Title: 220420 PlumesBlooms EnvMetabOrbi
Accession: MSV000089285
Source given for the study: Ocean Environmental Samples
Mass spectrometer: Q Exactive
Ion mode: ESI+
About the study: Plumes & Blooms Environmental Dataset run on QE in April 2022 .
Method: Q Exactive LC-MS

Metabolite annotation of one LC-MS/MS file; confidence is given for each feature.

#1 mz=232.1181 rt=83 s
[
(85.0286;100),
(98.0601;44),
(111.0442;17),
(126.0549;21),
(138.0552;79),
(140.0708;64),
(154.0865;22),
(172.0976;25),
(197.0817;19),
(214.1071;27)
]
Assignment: Ion formula C10H18NO5+; adduct and structure open.
Peak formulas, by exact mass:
  m/z 85.0286 C4H5O2+
  m/z 98.0601 C5H8NO+
  m/z 111.0442 C6H7O2+
  m/z 126.0549 C6H8NO2+
  m/z 138.0552 C7H8NO2+
  m/z 140.0708 C7H10NO2+
  m/z 154.0865 C8H12NO2+
  m/z 172.0976 C8H14NO3+
  m/z 197.0817 C10H13O4+
  m/z 214.1071 C10H16NO4+

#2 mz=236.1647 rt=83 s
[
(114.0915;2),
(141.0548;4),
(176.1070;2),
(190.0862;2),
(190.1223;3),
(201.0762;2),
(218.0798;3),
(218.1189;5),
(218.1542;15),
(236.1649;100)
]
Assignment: Ion formula C14H22NO2+; adduct and structure open.
Peak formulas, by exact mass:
  m/z 114.0915 C6H12NO+
  m/z 176.1070 C11H14NO+
  m/z 190.1223 C12H16NO+
  m/z 218.1542 C14H20NO+
  m/z 236.1649 precursor

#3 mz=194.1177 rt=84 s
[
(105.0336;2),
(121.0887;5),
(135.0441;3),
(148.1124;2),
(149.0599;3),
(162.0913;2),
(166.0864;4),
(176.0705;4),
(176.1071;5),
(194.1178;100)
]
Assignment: Ion formula C11H16NO2+; adduct and structure open.
Peak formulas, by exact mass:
  m/z 105.0336 C7H5O+
  m/z 121.0887 C8H11N+•
  m/z 135.0441 C8H7O2+
  m/z 148.1124 C10H14N+
  m/z 149.0599 C9H9O2+
  m/z 162.0913 C10H12NO+
  m/z 166.0864 C9H12NO2+
  m/z 176.1071 C11H14NO+
  m/z 194.1178 precursor

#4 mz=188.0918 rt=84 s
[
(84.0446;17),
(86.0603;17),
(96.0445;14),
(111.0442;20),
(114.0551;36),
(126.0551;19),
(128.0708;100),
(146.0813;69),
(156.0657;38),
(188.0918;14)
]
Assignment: Ion formula C8H14NO4+; adduct and structure open.
Peak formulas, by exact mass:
  m/z 84.0446 C4H6NO+
  m/z 86.0603 C4H8NO+
  m/z 96.0445 C5H6NO+
  m/z 111.0442 C6H7O2+
  m/z 114.0551 C5H8NO2+
  m/z 126.0551 C6H8NO2+
  m/z 128.0708 C6H10NO2+
  m/z 146.0813 C6H12NO3+
  m/z 156.0657 C7H10NO3+
  m/z 188.0918 precursor

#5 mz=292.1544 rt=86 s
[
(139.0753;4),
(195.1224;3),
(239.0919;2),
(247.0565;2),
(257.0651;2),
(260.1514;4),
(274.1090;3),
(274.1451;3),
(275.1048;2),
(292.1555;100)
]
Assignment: Ion formula C16H22NO4+; adduct and structure open.
Peak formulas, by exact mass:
  m/z 139.0753 C8H11O2+
  m/z 292.1555 precursor
